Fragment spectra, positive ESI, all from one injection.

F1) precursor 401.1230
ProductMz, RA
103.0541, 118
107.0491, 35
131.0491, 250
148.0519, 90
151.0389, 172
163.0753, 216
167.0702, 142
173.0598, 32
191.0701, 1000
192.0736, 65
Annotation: C21H21O8+; most likely C21H20O8 as [M+H]+. No structure assigned. Observed at 243 s.
Annotated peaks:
  103.0541 C8H7+
  131.0491 C9H7O+
  151.0389 C8H7O3+
  163.0753 C10H11O2+
  167.0702 C9H11O3+
  191.0701 C11H11O3+

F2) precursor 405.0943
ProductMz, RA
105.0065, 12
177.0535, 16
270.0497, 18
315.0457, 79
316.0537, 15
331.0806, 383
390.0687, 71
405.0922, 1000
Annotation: Composition C21H18NaO7+; not identified further. This ion alone may not settle the call. Observed at 245 s.
Annotated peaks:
  331.0806 C17H15O7+
  405.0922 precursor

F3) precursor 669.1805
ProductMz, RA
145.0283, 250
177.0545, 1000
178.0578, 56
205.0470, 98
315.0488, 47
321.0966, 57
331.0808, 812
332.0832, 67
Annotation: Composition C33H33O15+; not identified further. Likely class: Flavonoids. Observed at 242 s.
Annotated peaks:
  145.0283 C9H5O2+
  177.0545 C10H9O3+
  315.0488 C16H11O7+
  321.0966 C16H17O7+
  331.0808 C17H15O7+

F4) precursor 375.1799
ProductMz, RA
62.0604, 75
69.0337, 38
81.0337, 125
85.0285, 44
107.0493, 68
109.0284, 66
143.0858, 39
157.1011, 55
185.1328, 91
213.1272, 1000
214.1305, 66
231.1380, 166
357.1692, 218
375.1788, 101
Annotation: Composition C21H27O6+; not identified further. Observed at 244 s.
Annotated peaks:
  81.0337 C5H5O+
  85.0285 C4H5O2+
  107.0493 C7H7O+
  109.0284 C6H5O2+
  157.1011 C12H13+
  185.1328 C14H17+
  213.1272 C15H17O+
  231.1380 C15H19O2+
  357.1692 C21H25O5+
  375.1788 precursor

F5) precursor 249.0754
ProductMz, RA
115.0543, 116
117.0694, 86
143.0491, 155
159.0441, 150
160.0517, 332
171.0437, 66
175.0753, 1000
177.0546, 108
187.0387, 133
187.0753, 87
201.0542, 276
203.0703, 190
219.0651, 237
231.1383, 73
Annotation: Composition C13H13O5+; not identified further. Observed at 240 s.
Annotated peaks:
  115.0543 C9H7+
  117.0694 C9H9+
  143.0491 C10H7O+
  159.0441 C10H7O2+
  160.0517 C10H8O2+•
  171.0437 C11H7O2+
  175.0753 C11H11O2+
  177.0546 C10H9O3+
  187.0387 C11H7O3+
  187.0753 C12H11O2+
  201.0542 C12H9O3+
  203.0703 C12H11O3+
  219.0651 C12H11O4+

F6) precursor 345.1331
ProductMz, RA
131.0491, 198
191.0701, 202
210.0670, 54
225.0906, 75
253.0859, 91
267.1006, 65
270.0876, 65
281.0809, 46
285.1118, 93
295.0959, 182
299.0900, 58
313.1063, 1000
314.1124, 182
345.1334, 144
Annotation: Composition C19H21O6+; not identified further. Observed at 239 s.
Annotated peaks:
  131.0491 C9H7O+
  191.0701 C11H11O3+
  225.0906 C15H13O2+
  253.0859 C16H13O3+
  267.1006 C17H15O3+
  281.0809 C17H13O4+
  285.1118 C17H17O4+
  295.0959 C18H15O4+
  313.1063 C18H17O5+
  345.1334 precursor

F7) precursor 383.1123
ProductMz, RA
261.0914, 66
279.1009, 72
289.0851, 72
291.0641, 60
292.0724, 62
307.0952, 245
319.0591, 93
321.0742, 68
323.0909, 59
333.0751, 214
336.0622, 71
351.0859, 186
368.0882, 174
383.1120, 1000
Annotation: Composition C21H19O7+; not identified further. Observed at 245 s.
Annotated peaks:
  261.0914 C18H13O2+
  279.1009 C18H15O3+
  289.0851 C19H13O3+
  291.0641 C18H11O4+
  292.0724 C18H12O4+•
  307.0952 C19H15O4+
  319.0591 C19H11O5+
  323.0909 C19H15O5+
  333.0751 C20H13O5+
  336.0622 C19H12O6+•
  351.0859 C20H15O6+
  368.0882 C20H16O7+•
  383.1120 precursor

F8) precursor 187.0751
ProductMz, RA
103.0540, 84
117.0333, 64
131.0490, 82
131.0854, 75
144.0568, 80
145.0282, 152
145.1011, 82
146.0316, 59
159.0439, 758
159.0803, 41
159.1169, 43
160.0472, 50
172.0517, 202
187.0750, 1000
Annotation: Composition C12H11O2+; not identified further. Observed at 241 s.
Annotated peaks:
  103.0540 C8H7+
  117.0333 C8H5O+
  131.0490 C9H7O+
  131.0854 C10H11+
  144.0568 C10H8O+•
  145.0282 C9H5O2+
  159.0439 C10H7O2+
  159.0803 C11H11O+
  172.0517 C11H8O2+•
  187.0750 precursor

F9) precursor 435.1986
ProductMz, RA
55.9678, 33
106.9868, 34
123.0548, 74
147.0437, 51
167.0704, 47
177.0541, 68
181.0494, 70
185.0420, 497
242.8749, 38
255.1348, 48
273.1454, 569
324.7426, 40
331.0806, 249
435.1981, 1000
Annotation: Composition C21H32NaO8+; not identified further. Observed at 244 s.
Annotated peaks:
  147.0437 C9H7O2+
  167.0704 C9H11O3+
  177.0541 C10H9O3+
  181.0494 C9H9O4+
  185.0420 C6H10NaO5+
  255.1348 C15H20NaO2+
  273.1454 C15H22NaO3+
  435.1981 precursor
Possible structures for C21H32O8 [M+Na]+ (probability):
  C=C(C(=O)OC1OC(CO)C(O)C(O)C1O)C1CC(O)C(C)C2CCC(C)=CC12 (22%)
  CC(C)(C)c1cc(C(=O)OC2OC(CO)C(O)C(O)C2O)cc(C(C)(C)C)c1O (3%)
  not listed (75%)

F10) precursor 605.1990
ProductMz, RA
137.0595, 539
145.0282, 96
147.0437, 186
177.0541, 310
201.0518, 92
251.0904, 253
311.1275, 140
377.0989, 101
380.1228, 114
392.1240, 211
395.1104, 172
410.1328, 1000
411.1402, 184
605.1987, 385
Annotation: C31H34NaO11+; most likely C31H34O11 as [M+Na]+. No structure assigned. Observed at 241 s.
Annotated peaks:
  137.0595 C8H9O2+
  145.0282 C9H5O2+
  147.0437 C9H7O2+
  177.0541 C10H9O3+
  201.0518 C10H10NaO3+
  251.0904 C13H15O5+
  311.1275 C19H19O4+
  377.0989 C20H18NaO6+
  380.1228 C20H21NaO6+•
  395.1104 C20H20NaO7+
  410.1328 C21H23NaO7+•
  411.1402 C21H24NaO7+
  605.1987 precursor

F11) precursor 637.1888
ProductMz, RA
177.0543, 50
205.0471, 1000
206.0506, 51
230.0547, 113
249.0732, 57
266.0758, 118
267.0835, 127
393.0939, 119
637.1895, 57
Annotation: C31H34NaO13+; most likely C31H34O13 as [M+Na]+. No structure assigned. Observed at 239 s.
Annotated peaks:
  177.0543 C10H9O3+
  205.0471 C9H10NaO4+
  230.0547 C11H11NaO4+•
  249.0732 C11H14NaO5+
  266.0758 C11H15NaO6+•
  267.0835 C11H16NaO6+
  393.0939 C20H18NaO7+
  637.1895 precursor

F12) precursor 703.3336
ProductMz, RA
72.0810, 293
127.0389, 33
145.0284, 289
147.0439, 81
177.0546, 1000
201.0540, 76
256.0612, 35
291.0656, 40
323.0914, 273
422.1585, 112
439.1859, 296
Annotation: C38H47N4O9+; most likely C38H46N4O9 as [M+H]+. No structure assigned. Observed at 249 s.
Annotated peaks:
  72.0810 C4H10N+
  145.0284 C9H5O2+
  147.0439 C9H7O2+
  177.0546 C10H9O3+
  201.0540 C12H9O3+
  439.1859 C24H27N2O6+

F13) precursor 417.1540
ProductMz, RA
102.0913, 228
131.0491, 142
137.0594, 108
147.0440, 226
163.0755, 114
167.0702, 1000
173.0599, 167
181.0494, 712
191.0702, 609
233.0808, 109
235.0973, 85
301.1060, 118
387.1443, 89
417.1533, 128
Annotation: Composition C22H25O8+; not identified further. Likely class: Furanoid lignans. Observed at 243 s.
Annotated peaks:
  131.0491 C9H7O+
  137.0594 C8H9O2+
  147.0440 C9H7O2+
  163.0755 C10H11O2+
  167.0702 C9H11O3+
  173.0599 C11H9O2+
  181.0494 C9H9O4+
  191.0702 C11H11O3+
  233.0808 C13H13O4+
  235.0973 C13H15O4+
  301.1060 C17H17O5+
  387.1443 C21H23O7+
  417.1533 precursor

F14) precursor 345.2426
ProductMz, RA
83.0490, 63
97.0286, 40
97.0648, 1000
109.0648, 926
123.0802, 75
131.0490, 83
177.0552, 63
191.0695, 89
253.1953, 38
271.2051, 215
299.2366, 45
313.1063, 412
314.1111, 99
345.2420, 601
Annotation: C22H33O3+; most likely C22H32O3 as [M+H]+. No structure assigned. Likely class: Steroids and steroid derivatives. Observed at 250 s.
Annotated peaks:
  83.0490 C5H7O+
  97.0648 C6H9O+
  109.0648 C7H9O+
  123.0802 C8H11O+
  131.0490 C9H7O+
  177.0552 C10H9O3+
  191.0695 C11H11O3+
  271.2051 C19H27O+
  299.2366 C21H31O+
  345.2420 precursor
Possible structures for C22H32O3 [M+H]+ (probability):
  3-oxo-23,24-bisnor-4-cholenoate, CC(C(=O)O)C1CCC2C3CCC4=CC(=O)CCC4(C)C3CCC12C (28%)
  Testosterone propionate, CCC(=O)OC1CCC2C3CC=C4CC(=O)CCC4(C)C3CCC12C (10%)
  CC(O)(C=O)C1CCC2C3CCC4=CC(=O)CCC4(C)C3CCC21C (5%)
  not listed (57%)

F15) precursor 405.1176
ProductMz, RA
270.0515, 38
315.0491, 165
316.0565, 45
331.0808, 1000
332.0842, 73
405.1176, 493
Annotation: C20H21O9+; most likely C20H20O9 as [M+H]+. No structure assigned. Likely class: Flavonoids. Observed at 240 s.
Annotated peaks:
  315.0491 C16H11O7+
  331.0808 C17H15O7+
  405.1176 precursor

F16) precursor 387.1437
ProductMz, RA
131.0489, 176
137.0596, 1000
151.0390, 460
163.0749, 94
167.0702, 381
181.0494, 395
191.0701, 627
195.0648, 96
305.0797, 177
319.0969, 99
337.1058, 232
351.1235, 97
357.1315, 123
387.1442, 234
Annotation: Composition C21H23O7+; not identified further. Observed at 246 s.
Annotated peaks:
  131.0489 C9H7O+
  137.0596 C8H9O2+
  151.0390 C8H7O3+
  163.0749 C10H11O2+
  167.0702 C9H11O3+
  181.0494 C9H9O4+
  191.0701 C11H11O3+
  195.0648 C10H11O4+
  305.0797 C19H13O4+
  319.0969 C20H15O4+
  337.1058 C20H17O5+
  351.1235 C21H19O5+
  387.1442 precursor

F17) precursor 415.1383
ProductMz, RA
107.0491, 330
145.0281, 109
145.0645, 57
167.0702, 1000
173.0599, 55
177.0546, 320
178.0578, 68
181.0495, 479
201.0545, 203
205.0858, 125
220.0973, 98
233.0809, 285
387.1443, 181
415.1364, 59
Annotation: Composition C22H23O8+; not identified further. Observed at 249 s.
Annotated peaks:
  107.0491 C7H7O+
  145.0281 C9H5O2+
  145.0645 C10H9O+
  167.0702 C9H11O3+
  173.0599 C11H9O2+
  177.0546 C10H9O3+
  181.0495 C9H9O4+
  201.0545 C12H9O3+
  205.0858 C12H13O3+
  233.0809 C13H13O4+
  387.1443 C21H23O7+
  415.1364 precursor
Possible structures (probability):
  COc1cc(C=C(C=O)C(C=O)=Cc2cc(OC)c(O)c(OC)c2)cc(OC)c1O as [M+H]+ (19%)
  C=C(C(=O)c1cc(OC)c(O)c(OC)c1)C(CO)C(=O)c1cc(OC)c(O)c(OC)c1 as [M+H-H2O]+ (7%)
  COc1cc(C2OC(=O)C3C(c4cc(OC)c(O)c(OC)c4)OCC23)cc(OC)c1O as [M+H-H2O]+ (in silico) (4%)
  not listed (70%)

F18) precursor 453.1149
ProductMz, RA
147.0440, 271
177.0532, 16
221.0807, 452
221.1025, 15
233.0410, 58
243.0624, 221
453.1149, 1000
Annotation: C22H22NaO9+; most likely C22H22O9 as [M+Na]+. No structure assigned. Observed at 242 s.
Annotated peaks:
  147.0440 C9H7O2+
  221.0807 C12H13O4+
  243.0624 C12H12NaO4+
  453.1149 precursor

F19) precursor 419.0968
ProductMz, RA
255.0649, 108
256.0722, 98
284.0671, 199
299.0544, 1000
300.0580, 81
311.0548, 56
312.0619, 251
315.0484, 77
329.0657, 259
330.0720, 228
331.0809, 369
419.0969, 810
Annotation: Composition C20H19O10+; not identified further. Observed at 239 s.
Annotated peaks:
  255.0649 C15H11O4+
  284.0671 C16H12O5+•
  299.0544 C16H11O6+
  311.0548 C17H11O6+
  312.0619 C17H12O6+•
  329.0657 C17H13O7+
  330.0720 C17H14O7+•
  331.0809 C17H15O7+
  419.0969 precursor

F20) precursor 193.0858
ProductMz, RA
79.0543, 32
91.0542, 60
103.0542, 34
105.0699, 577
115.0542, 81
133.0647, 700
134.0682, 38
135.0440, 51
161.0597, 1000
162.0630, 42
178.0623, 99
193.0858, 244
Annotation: Composition C11H13O3+; not identified further. Likely class: Phenols. Observed at 248 s.
Annotated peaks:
  91.0542 C7H7+
  105.0699 C8H9+
  115.0542 C9H7+
  133.0647 C9H9O+
  135.0440 C8H7O2+
  161.0597 C10H9O2+
  193.0858 precursor

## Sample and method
Source given for the study: C57BL/6N
Instrument: Q Exactive
Extract: methanol-water (1:1)
Latitude and longitude as deposited: 42.06 N, 87.67 W
Material: rodent bedding
Time: pre sleep deprivation
Method: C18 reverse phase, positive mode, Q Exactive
Title: ONR Primary - Stool
